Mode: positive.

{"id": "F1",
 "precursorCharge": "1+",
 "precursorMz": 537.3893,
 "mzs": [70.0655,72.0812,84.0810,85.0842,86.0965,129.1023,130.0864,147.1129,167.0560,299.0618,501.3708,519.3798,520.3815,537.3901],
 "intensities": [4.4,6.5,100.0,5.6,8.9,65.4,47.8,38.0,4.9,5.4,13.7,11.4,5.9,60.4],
 "assignment": ["C4H8N+","C4H10N+","C5H10N+","","C5H12N+","C6H13N2O+","C6H12NO2+","C6H15N2O2+","C5H11O6+","","C30H49N2O4+ (2 H2O lost)","C30H51N2O5+ (H2O lost)","","precursor"]}
Annotation: Likely formula C30H52N2O6 ([M+H]+, ion C30H53N2O6+). Estimated probability 0.98. Retention time: 3.1 min.
Candidates for C30H52N2O6 [M+H]+, with the chance of each: 0.07 Lys-bMCA, CC(CCC(=O)NC(CCCCN)C(=O)O)C1CCC2C3C(O)C(O)C4CC(O)CCC4(C)C3CCC12C (in silico) | 0.05 Lys-CA, CC(CCC(=O)NC(CCCCN)C(=O)O)C1CCC2C3C(O)CC4CC(O)CCC4(C)C3CC(O)C12C | 0.88 other

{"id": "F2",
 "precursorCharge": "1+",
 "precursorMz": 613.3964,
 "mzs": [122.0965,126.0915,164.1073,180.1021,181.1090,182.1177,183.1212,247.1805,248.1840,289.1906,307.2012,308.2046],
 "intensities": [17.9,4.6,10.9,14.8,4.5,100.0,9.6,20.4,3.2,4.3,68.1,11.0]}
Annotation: Not annotated. Retention time: 3.5 min.

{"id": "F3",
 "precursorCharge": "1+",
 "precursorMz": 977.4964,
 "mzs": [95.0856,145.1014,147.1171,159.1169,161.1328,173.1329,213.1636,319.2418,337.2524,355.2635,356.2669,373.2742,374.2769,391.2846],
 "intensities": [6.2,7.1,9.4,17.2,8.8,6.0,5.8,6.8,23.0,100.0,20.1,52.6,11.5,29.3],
 "assignment": ["C7H11+","C11H13+","C11H15+","C12H15+","C12H17+","C13H17+","C16H21+","C24H31+","C24H33O+","C24H35O2+","","C24H37O3+","","C24H39O4+"]}
Annotation: The ion is C48H81O16S2+. Likely class: Steroids and steroid derivatives. Estimated probability 1.00. Retention time: 3.6 min.
Candidates for C24H40O8S [2M+H]+, with the chance of each: 0.13 Cholic acid 3-sulfate, CC(CCC(=O)O)C1CCC2C3C(O)CC4CC(OS(=O)(=O)O)CCC4(C)C3CC(O)C12C | 0.87 other

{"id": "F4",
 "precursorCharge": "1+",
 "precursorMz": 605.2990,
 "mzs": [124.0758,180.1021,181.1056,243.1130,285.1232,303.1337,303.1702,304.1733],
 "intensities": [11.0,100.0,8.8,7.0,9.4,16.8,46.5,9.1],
 "assignment": ["C7H10NO+","C10H14NO2+","","C14H15N2O2+","C16H17N2O3+","C16H19N2O4+","C17H23N2O3+",""]}
Annotation: The ion is C33H41N4O7+. Likely class: Tetrapyrroles and derivatives. Estimated probability 0.90. Retention time: 3.7 min.

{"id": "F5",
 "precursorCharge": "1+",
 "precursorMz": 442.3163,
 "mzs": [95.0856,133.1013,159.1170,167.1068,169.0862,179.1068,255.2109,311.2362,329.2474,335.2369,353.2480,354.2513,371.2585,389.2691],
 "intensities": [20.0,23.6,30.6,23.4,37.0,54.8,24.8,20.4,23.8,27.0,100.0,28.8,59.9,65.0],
 "assignment": ["C7H11+","C10H13+","C12H15+","C10H15O2+","C9H13O3+","C11H15O2+","","C22H31O+","C22H33O2+","","C24H33O2+ (H11NO4 lost)","","C24H35O3+ (H9NO3 lost)","C24H37O4+ (2 H2O + NH3 lost)"]}
Annotation: Likely formula C24H40O6 ([M+NH4]+, ion C24H44NO6+). Estimated probability 0.97. Retention time: 3.3 min.

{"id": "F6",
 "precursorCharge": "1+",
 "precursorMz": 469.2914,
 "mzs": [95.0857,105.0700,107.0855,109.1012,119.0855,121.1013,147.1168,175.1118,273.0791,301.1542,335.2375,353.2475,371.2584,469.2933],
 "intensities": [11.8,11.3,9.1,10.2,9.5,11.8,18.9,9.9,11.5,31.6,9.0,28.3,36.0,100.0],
 "assignment": ["C7H11+","C8H9+","C8H11+","C8H13+","C9H11+","C9H13+","C11H15+","C12H15O+","","","C24H31O+","","","precursor"]}
Annotation: Likely formula C27H42O5 ([M+Na]+, ion C27H42NaO5+). Estimated probability 0.91. Retention time: 3.7 min.

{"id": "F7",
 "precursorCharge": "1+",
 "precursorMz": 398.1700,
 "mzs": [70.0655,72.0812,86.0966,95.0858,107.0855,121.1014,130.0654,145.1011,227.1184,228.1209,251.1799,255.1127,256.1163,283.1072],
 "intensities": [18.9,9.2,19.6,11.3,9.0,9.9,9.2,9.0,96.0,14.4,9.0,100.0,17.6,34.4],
 "assignment": ["C4H8N+","C4H10N+","C5H12N+","C7H11+","C8H11+","C9H13+","C9H8N+","C11H13+","C14H15N2O+","","C19H23+","C15H15N2O2+","","C16H15N2O3+"]}
Annotation: Likely formula C21H23N3O5 ([M+H]+, ion C21H24N3O5+). Estimated probability 0.91. Retention time: 2.9 min.

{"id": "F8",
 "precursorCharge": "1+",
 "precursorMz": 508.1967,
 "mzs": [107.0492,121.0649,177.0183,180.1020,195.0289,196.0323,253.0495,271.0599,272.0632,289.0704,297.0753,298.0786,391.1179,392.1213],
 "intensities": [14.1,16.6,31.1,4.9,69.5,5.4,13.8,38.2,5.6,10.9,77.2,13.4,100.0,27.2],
 "assignment": ["C7H7O+","C8H9O+","C9H5O4+","C10H14NO2+","C9H7O5+","","C15H9O4+","C15H11O5+","","C15H13O6+","C17H13O5+","","C23H19O6+",""]}
Annotation: The ion is C28H30NO8+. Estimated probability 0.91. Retention time: 3.4 min.

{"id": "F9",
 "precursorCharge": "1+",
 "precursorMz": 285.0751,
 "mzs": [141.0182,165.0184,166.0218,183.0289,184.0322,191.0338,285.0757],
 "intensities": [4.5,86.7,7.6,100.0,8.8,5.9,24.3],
 "assignment": ["C6H5O4+","C8H5O4+","","C8H7O5+","","C10H7O4+ (C6H6O lost)","precursor"]}
Annotation: The ion is C16H13O5+. Estimated probability 1.00. Retention time: 2.6 min.

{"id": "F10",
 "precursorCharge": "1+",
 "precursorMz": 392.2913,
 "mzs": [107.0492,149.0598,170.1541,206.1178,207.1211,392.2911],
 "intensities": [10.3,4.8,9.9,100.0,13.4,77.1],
 "assignment": ["C7H7O+","C9H9O2+","C10H20NO+","C12H16NO2+","","precursor"]}
Annotation: Likely formula C22H37N3O3 ([M+H]+, ion C22H38N3O3+). Estimated probability 0.94. Retention time: 2.7 min.

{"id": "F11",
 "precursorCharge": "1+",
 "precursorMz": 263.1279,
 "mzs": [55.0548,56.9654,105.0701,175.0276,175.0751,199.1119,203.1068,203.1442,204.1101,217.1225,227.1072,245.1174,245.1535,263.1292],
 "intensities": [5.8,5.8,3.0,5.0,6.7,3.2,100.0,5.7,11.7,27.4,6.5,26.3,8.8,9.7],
 "assignment": ["C4H7+","","","","C11H11O2+ (C4H8O2 lost)","","C13H15O2+ (C2H4O2 lost)","","","C14H17O2+ (CH2O2 lost)","C15H15O2+ (2 H2O lost)","C15H17O3+ (H2O lost)","","precursor"]}
Annotation: The ion is C15H19O4+. Estimated probability 1.00. Retention time: 3.1 min.

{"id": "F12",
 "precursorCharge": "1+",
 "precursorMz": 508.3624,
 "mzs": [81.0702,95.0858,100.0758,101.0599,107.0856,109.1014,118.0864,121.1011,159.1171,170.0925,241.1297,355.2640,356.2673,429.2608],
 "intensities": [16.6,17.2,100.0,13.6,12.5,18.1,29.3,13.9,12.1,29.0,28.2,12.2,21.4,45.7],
 "assignment": ["C6H9+","C7H11+","C5H10NO+","C5H9O2+","C8H11+","C8H13+","C5H12NO2+","C9H13+","C12H15+","","C12H19NO4+•","","",""]}
Annotation: Likely formula C29H49NO6 ([M+H]+, ion C29H50NO6+). Estimated probability 0.85. Retention time: 3.8 min.

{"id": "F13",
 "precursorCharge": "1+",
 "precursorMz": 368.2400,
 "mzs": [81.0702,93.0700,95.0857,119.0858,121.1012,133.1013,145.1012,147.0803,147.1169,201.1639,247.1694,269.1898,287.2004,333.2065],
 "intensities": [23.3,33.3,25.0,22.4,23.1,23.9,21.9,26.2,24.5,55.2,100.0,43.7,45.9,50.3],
 "assignment": ["C6H9+","C7H9+","C7H11+","C9H11+","C9H13+","C10H13+","C11H13+","C10H11O+","C11H15+","C15H21+","C16H23O2+","C19H25O+ (CH9NO4 lost)","C19H27O2+ (CH7NO3 lost)","C20H29O4+ (H2O + NH3 lost)"]}
Annotation: Likely formula C20H30O5 ([M+NH4]+, ion C20H34NO5+). Estimated probability 0.95. Retention time: 3.7 min.
Candidates for C20H30O5 [M+NH4]+, with the chance of each: 0.10 CC1C(=O)C23CC(O)C4C(C)(C(=O)O)CCCC4(C)C2(O)CCC1C3 | 0.05 Oryzalic acid A, CC(C)(C(=O)O)C1CCC23CC(CCC2C1(C)CC(=O)O)C1(C)OC31 | 0.04 CC1C(=O)C23CCC4C(C)(C(=O)O)CCCC4(C)C2(O)CC(O)C1C3 | 0.04 CC1(C(=O)O)CCCC2(C)C1CCC13OC1C1(C(C)(C)O)OC1CC23 | 0.77 other

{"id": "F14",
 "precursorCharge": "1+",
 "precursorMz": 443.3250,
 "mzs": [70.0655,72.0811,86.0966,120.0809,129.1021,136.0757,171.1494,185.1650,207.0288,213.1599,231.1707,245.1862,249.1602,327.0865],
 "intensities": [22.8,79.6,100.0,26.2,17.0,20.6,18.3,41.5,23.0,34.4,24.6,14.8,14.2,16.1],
 "assignment": ["C4H8N+","C4H10N+","C5H12N+","C8H10N+","C6H13N2O+","C8H10NO+","C9H19N2O+","C10H21N2O+","","C11H21N2O2+","C11H23N2O3+","C12H25N2O3+","",""]}
Annotation: Likely formula C22H42N4O5 ([M+H]+, ion C22H43N4O5+). Likely class: Polypeptides. Estimated probability 0.97. Retention time: 2.7 min.

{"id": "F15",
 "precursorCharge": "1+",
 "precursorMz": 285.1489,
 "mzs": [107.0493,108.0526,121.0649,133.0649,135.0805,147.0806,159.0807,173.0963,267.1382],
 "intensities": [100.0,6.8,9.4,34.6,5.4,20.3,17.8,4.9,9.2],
 "assignment": ["C7H7O+ (piece *Cc1cccc(O)c1)","","C8H9O+","C9H9O+","C9H11O+","C10H11O+","C11H11O+","C12H13O+","C18H19O2+ (H2O lost)"]}
Annotation: Level 2: Enterodiol | C18H22O4 | [M+H-H2O]+ | OCC(Cc1cccc(O)c1)C(CO)Cc1cccc(O)c1. Retention time: 3.1 min.

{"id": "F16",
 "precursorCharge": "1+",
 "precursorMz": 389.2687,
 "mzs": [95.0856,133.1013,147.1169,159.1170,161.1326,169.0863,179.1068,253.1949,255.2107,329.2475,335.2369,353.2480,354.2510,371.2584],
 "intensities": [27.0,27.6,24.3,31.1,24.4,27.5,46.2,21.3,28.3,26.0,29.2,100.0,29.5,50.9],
 "assignment": ["C7H11+","C10H13+","C11H15+","C12H15+","C12H17+","C9H13O3+","C11H15O2+","C19H25+","C19H27+","","C24H31O+ (3 H2O lost)","C24H33O2+ (2 H2O lost)","","C24H35O3+ (H2O lost)"]}
Annotation: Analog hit: a known compound | CC(C(O)CC(=O)O)C1CCC2C3C(O)CC4CC(O)CCC4(C)C3CCC12C | [M+H-H2O]+ | delta -2.0157 | -H2. That gives C24H37O4+. The formula is firmer than the structure. Retention time: 3.3 min.

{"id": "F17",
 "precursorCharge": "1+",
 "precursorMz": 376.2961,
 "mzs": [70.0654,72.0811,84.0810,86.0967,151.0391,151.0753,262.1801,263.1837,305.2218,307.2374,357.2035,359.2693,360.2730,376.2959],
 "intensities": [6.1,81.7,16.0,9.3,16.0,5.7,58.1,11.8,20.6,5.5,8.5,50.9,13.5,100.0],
 "assignment": ["C4H8N+","C4H10N+","C5H10N+","C5H12N+","","C9H11O2+","C16H24NO2+","","C18H29N2O2+ (C4H9N lost)","C18H31N2O2+ (C4H7N lost)","","C22H35N2O2+ (NH3 lost)","","precursor"]}
Annotation: Likely formula C22H37N3O2 ([M+H]+, ion C22H38N3O2+). Estimated probability 0.80. Retention time: 2.9 min.

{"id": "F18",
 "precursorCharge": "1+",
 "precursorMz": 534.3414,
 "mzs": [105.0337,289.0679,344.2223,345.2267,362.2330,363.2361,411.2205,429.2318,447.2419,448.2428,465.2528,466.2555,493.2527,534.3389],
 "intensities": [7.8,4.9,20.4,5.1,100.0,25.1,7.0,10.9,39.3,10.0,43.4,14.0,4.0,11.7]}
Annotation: No confident match or formula. Retention time: 3.9 min.

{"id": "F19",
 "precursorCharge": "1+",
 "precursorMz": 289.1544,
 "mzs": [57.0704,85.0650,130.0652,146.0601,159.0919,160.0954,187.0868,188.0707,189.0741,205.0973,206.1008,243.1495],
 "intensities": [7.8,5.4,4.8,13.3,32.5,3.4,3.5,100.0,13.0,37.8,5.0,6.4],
 "assignment": ["C4H9+ (piece *CCCC)","C5H9O+ (piece *C(=O)CCCC)","C9H8N+ indolylmethyl (quinolinium)","C9H8NO+","C10H11N2+ tryptophan immonium","","C11H11N2O+","C11H10NO2+ (piece *C(Cc1c[nH]c2ccccc12)C(=O)O)","","C11H13N2O2+ (piece *NC(Cc1c[nH]c2ccccc12)C(=O)O)","","C15H19N2O+ (CH2O2 lost)"]}
Annotation: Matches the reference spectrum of Trp-C5:0. Formula C16H20N2O3, ion [M+H]+, structure C(=O)(CCCC)NC(Cc1c[nH]c2ccccc12)C(=O)O. No standard was run, so an isomer is possible. Retention time: 3.4 min.

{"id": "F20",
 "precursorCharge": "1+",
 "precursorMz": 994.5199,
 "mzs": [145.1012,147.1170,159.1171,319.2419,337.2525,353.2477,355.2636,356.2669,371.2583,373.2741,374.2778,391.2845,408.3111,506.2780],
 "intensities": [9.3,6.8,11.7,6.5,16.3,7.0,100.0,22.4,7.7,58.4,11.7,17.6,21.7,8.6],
 "assignment": ["C11H13+","C11H15+","C12H15+","C24H31+","C24H33O+","C24H33O2+","C24H35O2+","","C24H35O3+","C24H37O3+","","C24H39O4+","C24H42NO4+",""]}
Annotation: The ion is C48H84NO16S2+. This ion alone may not settle the call. Estimated probability 0.93. Retention time: 3.6 min.

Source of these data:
Organism: Rattus norvegicus
MS platform: Q Exactive
Material: feces
Project: ONR RatStudy
